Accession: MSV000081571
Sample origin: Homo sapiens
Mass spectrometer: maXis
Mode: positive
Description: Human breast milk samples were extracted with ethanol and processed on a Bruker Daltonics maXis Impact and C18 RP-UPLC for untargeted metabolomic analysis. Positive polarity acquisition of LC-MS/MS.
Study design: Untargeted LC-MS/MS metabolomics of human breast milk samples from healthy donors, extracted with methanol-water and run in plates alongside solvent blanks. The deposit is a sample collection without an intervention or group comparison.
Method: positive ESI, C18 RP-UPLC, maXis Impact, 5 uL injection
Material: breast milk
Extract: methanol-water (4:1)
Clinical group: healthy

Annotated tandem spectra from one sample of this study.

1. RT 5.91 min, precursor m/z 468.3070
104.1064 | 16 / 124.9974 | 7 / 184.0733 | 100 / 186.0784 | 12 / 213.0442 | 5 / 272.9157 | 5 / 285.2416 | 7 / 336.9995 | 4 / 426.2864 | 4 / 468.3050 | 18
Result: Lipid: LPC 14:0 (C22H46NO7P, [M+H]+).
Annotated peaks: 104.1064 C5H14NO+; 184.0733 C5H15NO4P+; 285.2416 C17H33O3+ loss of C5H14NO4P; 468.3050 C22H47NO7P+ (precursor)

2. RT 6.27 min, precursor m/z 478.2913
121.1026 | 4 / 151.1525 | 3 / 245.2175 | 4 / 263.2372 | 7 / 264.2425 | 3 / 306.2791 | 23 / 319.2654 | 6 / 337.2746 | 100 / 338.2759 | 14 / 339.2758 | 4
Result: LPE 18:2, C23H44NO7P, [M+H]+; lysophosphatidylethanolamine by its class-specific fragments.
Annotated peaks: 263.2372 C18H31O+; 306.2791 C20H36NO+ loss of C3H9O6P; 337.2746 C21H37O3+ loss of C2H8NO4P

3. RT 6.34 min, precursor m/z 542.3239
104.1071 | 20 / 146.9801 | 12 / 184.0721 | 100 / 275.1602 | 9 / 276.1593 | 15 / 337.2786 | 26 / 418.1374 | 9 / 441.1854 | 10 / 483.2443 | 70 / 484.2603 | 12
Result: The ion is C26H50NNaO7P+. Likely class: Glycerophospholipids. This ion alone may not settle the call. (p = 0.94).
Annotated peaks: 104.1071 C5H14NO+; 184.0721 C9H12O4+•; 275.1602 C15H24NaO3+; 276.1593 C16H22NO3+

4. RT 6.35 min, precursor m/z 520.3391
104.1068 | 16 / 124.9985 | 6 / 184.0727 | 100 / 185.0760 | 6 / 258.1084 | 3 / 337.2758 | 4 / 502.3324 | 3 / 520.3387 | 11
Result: Lipid: LPC 18:2 (C26H50NO7P, [M+H]+).
Annotated peaks: 104.1068 C5H14NO+; 184.0727 C5H15NO4P+; 520.3387 C26H51NO7P+ (precursor)

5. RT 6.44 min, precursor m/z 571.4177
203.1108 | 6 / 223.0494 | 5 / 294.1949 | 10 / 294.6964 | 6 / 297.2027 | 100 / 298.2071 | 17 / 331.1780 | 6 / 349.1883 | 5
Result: The ion is C30H60NaO8+. Likely class: Glycerolipids. (p = 0.98).
Annotated peaks: 297.2027 C15H30NaO4+

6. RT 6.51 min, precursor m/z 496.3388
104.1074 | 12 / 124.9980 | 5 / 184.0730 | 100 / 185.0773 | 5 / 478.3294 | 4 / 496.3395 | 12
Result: lysophosphatidylcholine; LPC 16:0; C24H50NO7P; [M+H]+.
Annotated peaks: 104.1074 C5H14NO+; 184.0730 C5H15NO4P+; 496.3395 C24H51NO7P+ (precursor)

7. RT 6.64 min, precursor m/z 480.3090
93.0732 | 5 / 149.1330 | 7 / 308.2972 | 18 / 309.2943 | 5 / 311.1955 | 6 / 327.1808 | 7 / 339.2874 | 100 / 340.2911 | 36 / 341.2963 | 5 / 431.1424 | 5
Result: lysophosphatidylethanolamine; LPE 18:1; C23H46NO7P; [M+H]+.
Annotated peaks: 149.1330 C11H17+

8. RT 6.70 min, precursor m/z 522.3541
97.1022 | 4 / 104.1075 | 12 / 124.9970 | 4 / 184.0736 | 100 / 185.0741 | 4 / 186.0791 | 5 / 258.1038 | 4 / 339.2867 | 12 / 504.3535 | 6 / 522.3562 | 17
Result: lysophosphatidylcholine; LPC 18:1; C26H52NO7P; [M+H]+.
Annotated peaks: 104.1075 C5H14NO+; 184.0736 C5H15NO4P+; 522.3562 C26H53NO7P+ (precursor)

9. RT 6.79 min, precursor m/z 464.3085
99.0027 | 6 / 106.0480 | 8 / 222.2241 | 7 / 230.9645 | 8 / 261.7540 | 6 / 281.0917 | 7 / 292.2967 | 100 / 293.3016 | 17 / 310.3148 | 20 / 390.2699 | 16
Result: No annotation.

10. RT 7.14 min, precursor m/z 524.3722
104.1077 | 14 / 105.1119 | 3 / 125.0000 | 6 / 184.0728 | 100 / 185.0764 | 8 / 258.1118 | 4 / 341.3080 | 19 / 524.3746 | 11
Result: Fragments are those of a lysophosphatidylcholine. Mass fits LPC 18:0, C26H54NO7P, as [M+H]+. Branching and the place of the chain on the backbone are not determined.
Annotated peaks: 104.1077 C5H14NO+; 125.0000 C2H6O4P+; 184.0728 C5H15NO4P+; 341.3080 C24H39N+•; 524.3746 C26H55NO7P+ (precursor)

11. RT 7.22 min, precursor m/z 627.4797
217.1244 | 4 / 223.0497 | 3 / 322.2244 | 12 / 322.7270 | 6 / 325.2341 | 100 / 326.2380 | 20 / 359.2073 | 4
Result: The ion is C34H68NaO8+. Likely class: Glycerolipids. (p = 0.99).
Annotated peaks: 325.2341 C17H34NaO4+

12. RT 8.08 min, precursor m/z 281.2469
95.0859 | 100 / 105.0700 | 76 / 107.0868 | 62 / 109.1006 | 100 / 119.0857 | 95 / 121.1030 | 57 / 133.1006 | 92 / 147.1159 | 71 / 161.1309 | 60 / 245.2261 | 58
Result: The ion is C18H33O2+. Likely class: Fatty Acyls. (p = 1.00).
Annotated peaks: 95.0859 C7H11+ loss of C11H22O2; 105.0700 C8H9+ loss of C10H24O2; 109.1006 C8H13+ loss of C10H20O2; 119.0857 C9H11+ loss of C9H22O2; 133.1006 C10H13+ loss of C8H20O2; 147.1159 C11H15+ loss of C7H18O2; 245.2261 C18H29+ loss of 2 H2O

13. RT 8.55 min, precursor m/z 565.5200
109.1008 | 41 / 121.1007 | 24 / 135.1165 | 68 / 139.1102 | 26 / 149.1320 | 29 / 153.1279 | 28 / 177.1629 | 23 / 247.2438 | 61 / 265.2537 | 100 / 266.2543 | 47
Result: The ion is C36H69O4+. Likely class: Fatty Acyls. (p = 1.00).
Annotated peaks: 109.1008 C8H13+; 121.1007 C9H13+; 135.1165 C10H15+; 149.1320 C11H17+; 153.1279 C10H17O+; 177.1629 C13H21+; 265.2537 C18H33O+

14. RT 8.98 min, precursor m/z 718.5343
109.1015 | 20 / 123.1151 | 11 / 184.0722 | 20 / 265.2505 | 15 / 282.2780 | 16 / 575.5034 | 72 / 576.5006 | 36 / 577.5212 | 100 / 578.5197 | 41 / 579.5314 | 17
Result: The ion is C39H77NO8P+. Likely class: Glycerophospholipids. (p = 0.99).
Annotated peaks: 109.1015 C8H13+; 184.0722 C9H12O4+•; 282.2780 C18H36NO+; 575.5034 C37H67O4+ loss of C2H10NO4P; 576.5006 C36H66NO4+ loss of C3H11O4P; 577.5212 C37H69O4+ loss of C2H8NO4P; 579.5314 C37H71O4+ loss of C2H6NO4P

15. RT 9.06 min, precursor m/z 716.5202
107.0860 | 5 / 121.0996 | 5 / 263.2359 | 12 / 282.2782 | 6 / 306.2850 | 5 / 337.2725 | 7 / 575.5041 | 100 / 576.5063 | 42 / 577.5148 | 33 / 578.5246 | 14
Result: Fragments are those of a phosphatidylethanolamine. Mass fits PE 34:2, C39H74NO8P, as [M+H]+.
Annotated peaks: 107.0860 C8H11+; 263.2359 C18H31O+; 282.2782 C18H36NO+; 337.2725 C21H37O3+; 575.5041 C37H67O4+ loss of C2H8NO4P

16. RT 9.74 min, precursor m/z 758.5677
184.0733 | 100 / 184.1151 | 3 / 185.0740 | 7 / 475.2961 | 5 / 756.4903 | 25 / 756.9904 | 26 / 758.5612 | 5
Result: Fragments are those of a phosphatidylcholine. Mass fits PC 34:2, C42H80NO8P, as [M+H]+.
Annotated peaks: 184.0733 C5H15NO4P+; 758.5612 C42H81NO8P+ (precursor)

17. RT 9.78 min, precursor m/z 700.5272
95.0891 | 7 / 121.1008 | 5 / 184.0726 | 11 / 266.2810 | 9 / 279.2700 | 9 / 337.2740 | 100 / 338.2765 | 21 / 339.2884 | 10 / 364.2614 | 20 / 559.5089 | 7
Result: The ion is C39H75NO7P+. Likely class: Glycerophospholipids. (p = 1.00).
Annotated peaks: 121.1008 C9H13+; 184.0726 C5H15NO4P+; 337.2740 C21H37O3+; 339.2884 C21H39O3+; 364.2614 C18H39NO4P+; 559.5089 C37H67O3+ loss of C2H8NO4P

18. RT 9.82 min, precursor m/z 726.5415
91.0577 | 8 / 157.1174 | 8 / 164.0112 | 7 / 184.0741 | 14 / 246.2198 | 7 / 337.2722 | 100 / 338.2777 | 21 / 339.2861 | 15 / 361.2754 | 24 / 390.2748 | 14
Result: The ion is C41H77NO7P+. Likely class: Glycerophospholipids. (p = 0.99).
Annotated peaks: 164.0112 C4H7NO4P+; 184.0741 C5H15NO4P+; 337.2722 C21H37O3+; 361.2754 C23H37O3+; 390.2748 C20H41NO4P+

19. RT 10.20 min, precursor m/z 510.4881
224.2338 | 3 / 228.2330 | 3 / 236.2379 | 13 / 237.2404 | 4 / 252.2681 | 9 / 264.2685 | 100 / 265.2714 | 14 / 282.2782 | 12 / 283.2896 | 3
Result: Lipid: Cer 18:1;O2/14:0 (C32H63NO3, [M+H]+).
Annotated peaks: 236.2379 C16H30N+; 252.2681 C17H34N+; 264.2685 C18H34N+; 282.2782 C18H36NO+

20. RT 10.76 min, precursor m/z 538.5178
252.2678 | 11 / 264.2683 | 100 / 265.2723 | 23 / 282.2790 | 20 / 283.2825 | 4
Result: Head-group and chain ions give ceramide: Cer 18:1;O2/16:0, C34H67NO3, [M+H]+. Double-bond positions are not determined.
Annotated peaks: 252.2678 C17H34N+; 264.2683 C18H34N+; 282.2790 C18H36NO+

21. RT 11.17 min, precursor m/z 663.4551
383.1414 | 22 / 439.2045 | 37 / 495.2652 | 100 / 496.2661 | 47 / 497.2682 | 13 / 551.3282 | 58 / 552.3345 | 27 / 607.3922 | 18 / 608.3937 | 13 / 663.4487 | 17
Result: Putatively Tris(2,4-di-tert-butylphenyl)phosphate (C42H63O4P, [M+H]+): CC(C)(C)c1ccc(OP(=O)(Oc2ccc(C(C)(C)C)cc2C(C)(C)C)Oc2ccc(C(C)(C)C)cc2C(C)(C)C)c(C(C)(C)C)c1. (Organic acids and derivatives / Organic phosphoric acids and derivatives).
Annotated peaks: 383.1414 C22H24O4P+; 439.2045 C26H32O4P+; 495.2652 C30H40O4P+ loss of C12H24; 551.3282 C34H48O4P+ loss of C8H16; 607.3922 C38H56O4P+ loss of C4H8; 663.4487 C42H64O4P+ (precursor)

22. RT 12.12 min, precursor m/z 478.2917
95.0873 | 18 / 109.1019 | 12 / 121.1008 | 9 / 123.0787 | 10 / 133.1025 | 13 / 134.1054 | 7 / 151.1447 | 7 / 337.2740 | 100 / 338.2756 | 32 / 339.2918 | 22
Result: Lipid: LPE 18:2 (C23H44NO7P, [M+H]+).
Annotated peaks: 109.1019 C8H13+; 121.1008 C9H13+; 337.2740 C21H37O3+ loss of C2H8NO4P
